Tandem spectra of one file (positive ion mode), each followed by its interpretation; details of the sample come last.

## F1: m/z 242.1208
**Tall (above 40% of base peak)** 224.110 [C12H18NOS+ (H2O lost)], 242.120 [C12H20NO2S+ precursor]
**Medium (10-40%)** 140.017 [C6H6NOS+], 168.048 [C8H10NOS+ (C4H10O lost)]
**Short (below 10%)** 55.055 [C4H7+], 81.070, 91.867, 95.085, 97.101 [C7H13+], 154.032 [C7H8NOS+ (C5H12O lost)], 182.064 [C9H12NOS+ (C3H8O lost)], 225.114, 240.030
Best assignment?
Ion C12H20NO2S+, likely [M+H]+ of C12H19NO2S; structure open. Confidence 0.83. It comes off at 5.7 min.

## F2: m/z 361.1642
**Tall (above 40% of base peak)** 215.179 [C16H23+], 259.169 [C17H23O2+], 287.165 [C18H23O3+ (C2H2O3 lost)]
**Medium (10-40%)** 81.070 [C6H9+], 93.070 [C7H9+], 95.085 [C7H11+], 121.102 [C9H13+], 213.164 [C16H21+], 241.159 [C17H21O+], 261.185 [C17H25O2+ (C3O4 lost)], 297.086, 305.174 [C18H25O4+ (C2O2 lost)], 333.170 [C19H25O5+ (CO lost)], 361.164 [C20H25O6+ precursor]
Identity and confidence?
Ion formula C20H25O6+; adduct and structure open. Confidence 0.98. It comes off at 3.2 min.

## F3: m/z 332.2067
**Tall (above 40% of base peak)** 272.186 [C14H26NO4+ (C2H4O2 lost)], 332.207 [C16H30NO6+ precursor]
**Medium (10-40%)** 137.096 [C9H13O+], 236.165 [C14H22NO2+ (C2H8O4 lost)]
**Short (below 10%)** 100.076 [C5H10NO+], 101.060 [C5H9O2+], 154.122, 172.133 [C9H18NO2+], 273.189
What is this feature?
Ion C16H30NO6+, likely [M+H]+ of C16H29NO6; structure open. Confidence 0.79. It comes off at 2.7 min.

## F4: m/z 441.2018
**Tall (above 40% of base peak)** 177.055 [C10H9O3+]
**Medium (10-40%)** 145.029 [C9H5O2+], 265.155 [C14H21N2O3+]
**Short (below 10%)** 91.868, 107.050 [C7H7O+], 113.101, 127.015, 176.175, 332.105, 359.126, 365.030, 387.118, 388.125
Identity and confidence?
Ion C24H29N2O6+, likely [M+H]+ of C24H28N2O6; structure open. Class: Cinnamic acids and derivatives. Confidence 0.95. It comes off at 3.8 min.
Structure candidates for C24H28N2O6 [M+H]+, most likely first: Diferuloyl putrescine, COc1cc(C=CC(=O)NCCCCNC(=O)C=Cc2ccc(O)c(OC)c2)ccc1O, p=0.30; COc1cc(C=CC(=O)N(CCCCN)C(=O)C=Cc2ccc(O)c(OC)c2)ccc1O, p=0.03; COc1cc(C=CC(=O)NCCC(O)CCNC(=O)C=Cc2ccc(O)cc2)ccc1O, p=0.03; none of these, p=0.64

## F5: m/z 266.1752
**Tall (above 40% of base peak)** 100.076 [C5H10NO+], 266.175 [C15H24NO3+ precursor]
**Medium (10-40%)** 107.049 [C7H7O+]
**Short (below 10%)** 91.868, 101.060 [C5H9O2+], 101.079, 118.086 [C5H12NO2+], 204.139 [C13H18NO+ (C2H6O2 lost)]
Annotation?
Ion formula C15H24NO3+; adduct and structure open. Confidence 1.00. It comes off at 2.5 min.

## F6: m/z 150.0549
**Tall (above 40% of base peak)** 150.055 [C8H8NO2+ precursor]
**Medium (10-40%)** 122.019, 122.060 [C7H8NO+ (CO lost)]
**Short (below 10%)** 56.965, 93.070, 95.049 [C6H7O+ (C2HNO lost)], 99.004, 116.966, 121.028 [C7H5O2+ (CH3N lost)], 130.967, 132.003, 132.045 [C8H6NO+ (H2O lost)], 133.029 [C8H5O2+ (NH3 lost)], 139.983
Best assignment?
Ion formula C8H8NO2+; adduct and structure open. Confidence 0.93. It comes off at 0.6 min.

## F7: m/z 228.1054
**Tall (above 40% of base peak)** 210.095 [C11H16NOS+ (H2O lost)], 228.106 [C11H18NO2S+ precursor]
**Medium (10-40%)** 83.086 [C6H11+], 140.016 [C6H6NOS+ (C5H12O lost)], 168.048 [C8H10NOS+ (C3H8O lost)]
**Short (below 10%)** 55.055 [C4H7+], 84.057, 100.137, 125.133 [C9H17+], 128.017 [C5H6NOS+], 154.032 [C7H8NOS+ (C4H10O lost)], 211.098
Identity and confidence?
Ion C11H18NO2S+, likely [M+H]+ of C11H17NO2S; structure open. Confidence 0.93. It comes off at 5.3 min.
Structure candidates for C11H17NO2S [M+H]+, most likely first: N-(6-hydroxyhexyl)thiophene-2-carboxamide, O=C(NCCCCCCO)c1cccs1, p=0.11; CC(C)C(C)CC(O)c1nc(C=O)cs1, p=0.06; none of these, p=0.83

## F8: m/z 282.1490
**Tall (above 40% of base peak)** 134.097 [C9H12N+], 282.149 [C18H20NO2+ precursor]
**Medium (10-40%)** 103.054 [C8H7+], 107.049 [C7H7O+], 131.049 [C9H7O+], 133.064 [C9H9O+]
**Short (below 10%)** 91.866, 121.116, 123.044 [C7H7O2+], 149.060 [C9H9O2+], 156.915, 183.874, 243.235, 259.087
Which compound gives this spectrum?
Formula only (level 4): C18H19NO2, [M+H]+. It comes off at 3.5 min.

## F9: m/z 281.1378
**Tall (above 40% of base peak)** 69.034 [C4H5O+], 107.086 [C8H11+], 135.080 [C9H11O+]
**Medium (10-40%)** 57.034 [C3H5O+], 61.029 [C2H5O2+], 83.049 [C5H7O+], 85.029 [C4H5O2+], 91.039 [C3H7O3+], 111.044 [C6H7O2+], 119.085 [C9H11+]
**Short (below 10%)** 53.993, 73.029 [C3H5O2+], 95.086 [C7H11+], 129.055 [C6H9O3+]
Best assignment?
Ion formula C15H21O5+; adduct and structure open. Confidence 1.00. It comes off at 5.5 min.
Structure candidates for C15H22O6 [M+H-H2O]+, most likely first: Cc1ccc(C2OC(CO)C(O)C(C(O)CO)O2)cc1C, p=0.27; Cc1ccc(C2OCC(O)C(C(O)C(O)CO)O2)cc1C, p=0.09; Cc1ccc(C2OCC(O)C(C(O)C(O)CO)O2)c(C)c1, p=0.07; none of these, p=0.57

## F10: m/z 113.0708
**Tall (above 40% of base peak)** 69.045 [C3H5N2+ (C2H4O lost)], 113.071 [C5H9N2O+ precursor]
**Medium (10-40%)** 72.081, 83.060 [C4H7N2+ (CH2O lost)]
**Short (below 10%)** 55.055 [C4H7+ (CH2N2O lost)], 56.050, 59.061 [C2H7N2+ (C3H2O lost)], 60.045 [C2H6NO+ (C3H3N lost)], 70.065 [C4H8N+ (HNCO lost)], 71.049, 71.061 [C3H7N2+ (C2H2O lost)], 71.069, 72.937, 95.060
Annotation?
Ion formula C5H9N2O+; adduct and structure open. Confidence 1.00. It comes off at 11.8 min.

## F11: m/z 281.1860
**Tall (above 40% of base peak)** 264.160 [C15H22NO3+ (NH3 lost)]
**Medium (10-40%)** 253.086, 281.185 [C15H25N2O3+ precursor]
**Short (below 10%)** 57.918, 121.029 [C7H5O2+], 159.044, 236.128 [C13H18NO3+ (C2H7N lost)]
What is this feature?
Ion formula C15H25N2O3+; adduct and structure open. Confidence 0.97. It comes off at 3.1 min.
Structure candidates for C15H21NO3 [M+NH4]+, most likely first: Hydroxypethidine, CCOC(=O)C1(c2cccc(O)c2)CCN(C)CC1, p=0.17; none of these, p=0.83

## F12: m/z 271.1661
**Tall (above 40% of base peak)** 148.087 [C8H10N3+], 230.139 [C12H16N5+ (C2H3N lost)], 271.166 [C14H19N6+ precursor]
**Medium (10-40%)** 124.087 [C6H10N3+], 189.113 [C10H13N4+ (C4H6N2 lost)]
**Short (below 10%)** 149.819, 153.181, 254.139, 254.247
Identity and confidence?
Ion formula C14H19N6+; adduct and structure open. Another ion of the same compound would help confirm this. Confidence 0.97. It comes off at 11.9 min.

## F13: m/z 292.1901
**Tall (above 40% of base peak)** 292.191 [C17H26NO3+ precursor]
**Medium (10-40%)** 101.060 [C5H9O2+], 192.138 [C12H18NO+]
**Short (below 10%)** 55.055 [C4H7+], 83.049 [C5H7O+], 87.945, 134.096 [C9H12N+], 135.105 [C9H13N+•], 187.777, 193.142, 212.901
What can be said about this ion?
Ion formula C17H26NO3+; adduct and structure open. Confidence 0.99. It comes off at 2.9 min.

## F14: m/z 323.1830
**Tall (above 40% of base peak)** 323.183 [C16H28NaO5+ precursor]
**Medium (10-40%)** 305.173 [C16H26NaO4+ (H2O lost)]
**Short (below 10%)** 95.085 [C7H11+], 234.813, 319.915
What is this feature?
Ion formula C16H28NaO5+; adduct and structure open. Confidence 0.91. It comes off at 3.4 min.

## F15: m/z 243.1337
**Tall (above 40% of base peak)** 84.045 [C4H6NO+], 86.096 [C5H12N+], 132.102 [C6H14NO2+], 197.129 [C10H17N2O2+ (CH2O2 lost)]
**Medium (10-40%)** 83.061 [C4H7N2+], 129.066 [C5H9N2O2+]
**Short (below 10%)** 80.050 [C5H6N+], 82.966, 133.106, 196.144, 205.926
Annotation?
Ion C11H19N2O4+, likely [M+H]+ of C11H18N2O4; structure open. Class: Carboxylic acids and derivatives. Confidence 0.81. It comes off at 0.6 min.
Structure candidates for C11H18N2O4 [M+H]+, most likely first: 3-(5-butan-2-yl-3,6-dioxopiperazin-2-yl)propanoic acid, CCC(C)C1NC(=O)C(CCC(=O)O)NC1=O, p=0.07; PyroglutamylIsoleucine, CCC(C)C(NC(=O)C1CCC(=O)N1)C(=O)O, p=0.06; Pyroglutamylleucine, CC(C)CC(NC(=O)C1CCC(=O)N1)C(=O)O, p=0.05; none of these, p=0.82

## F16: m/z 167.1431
**Tall (above 40% of base peak)** 69.070 [C5H9+ (C6H10O lost)], 83.086 [C6H11+ (C5H8O lost)], 84.960, 93.070 [C7H9+ (C4H10O lost)], 149.133 [C11H17+ (H2O lost)], 167.143 [C11H19O+ precursor]
**Medium (10-40%)** 55.055 [C4H7+], 81.070 [C6H9+ (C5H10O lost)], 95.086 [C7H11+ (C4H8O lost)], 97.065 [C6H9O+ (C5H10 lost)], 107.086 [C8H11+ (C3H8O lost)], 109.101 [C8H13+ (C3H6O lost)], 111.081 [C7H11O+ (C4H8 lost)], 121.101 [C9H13+ (C2H6O lost)]
Best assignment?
Ion formula C11H19O+; adduct and structure open. Confidence 1.00. It comes off at 4.4 min.

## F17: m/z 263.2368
**Tall (above 40% of base peak)** 67.055 [C5H7+], 81.070 [C6H9+], 95.086 [C7H11+], 109.101 [C8H13+], 263.237 [C18H31O+ precursor]
**Medium (10-40%)** 69.070 [C5H9+], 83.086 [C6H11+], 121.101 [C9H13+], 123.117 [C9H15+], 133.101 [C10H13+], 147.117 [C11H15+], 149.133 [C11H17+], 163.148 [C12H19+], 245.226 [C18H29+ (H2O lost)]
Annotation?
Ion formula C18H31O+; adduct and structure open. Class: Fatty Acyls. Confidence 1.00. It comes off at 7.0 min.

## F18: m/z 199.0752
**Tall (above 40% of base peak)** 181.065 [C13H9O+ (H2O lost)], 199.075 [C13H11O2+ precursor]
**Medium (10-40%)** 153.070 [C12H9+ (CH2O2 lost)], 157.065 [C11H9O+ (C2H2O lost)], 171.080 [C12H11O+ (CO lost)]
**Short (below 10%)** 56.965, 85.118, 129.070 [C10H9+ (C3H2O2 lost)], 137.959, 143.085 [C11H11+ (C2O2 lost)], 165.085, 165.886, 182.069, 185.060 [C12H9O2+ (CH2 lost)]
Best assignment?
Ion formula C13H11O2+; adduct and structure open. Confidence 1.00. It comes off at 3.1 min.

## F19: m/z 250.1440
**Tall (above 40% of base peak)** 173.096 [C12H13O+ (C2H7NO2 lost)], 250.143 [C14H20NO3+ precursor]
**Medium (10-40%)** 187.112 [C13H15O+ (CH5NO2 lost)], 215.107 [C14H15O2+ (H2O + NH3 lost)], 233.118 [C14H17O3+ (NH3 lost)]
**Short (below 10%)** 67.078, 70.066, 87.862, 148.867, 174.100
Annotation?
Ion formula C14H20NO3+; adduct and structure open. Confidence 1.00. It comes off at 2.5 min.

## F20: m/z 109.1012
**Tall (above 40% of base peak)** 67.055 [C5H7+ (C3H6 lost)], 109.101 [C8H13+ precursor]
**Medium (10-40%)** 81.070 [C6H9+ (C2H4 lost)], 87.004
**Short (below 10%)** 55.055 [C4H7+ (C4H6 lost)], 69.070 [C5H9+ (C3H4 lost)], 79.054 [C6H7+ (C2H6 lost)], 107.086
Which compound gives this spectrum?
Ion formula C8H13+; adduct and structure open. Confidence 1.00. It comes off at 2.7 min.

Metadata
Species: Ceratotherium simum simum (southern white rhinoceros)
Acquired on: Q Exactive
Preparation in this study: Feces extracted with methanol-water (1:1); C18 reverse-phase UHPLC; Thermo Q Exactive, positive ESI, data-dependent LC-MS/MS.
This injection: extract: methanol-water (1:1); latitude and longitude as deposited: 32.88 N, 117.23 W; health: healthy; material: feces; sex: female; setting: zoo; method: C18 reverse phase, positive ESI, Q Exactive
Dataset: SD Zoo - Rhino fecal samples 2019
Repository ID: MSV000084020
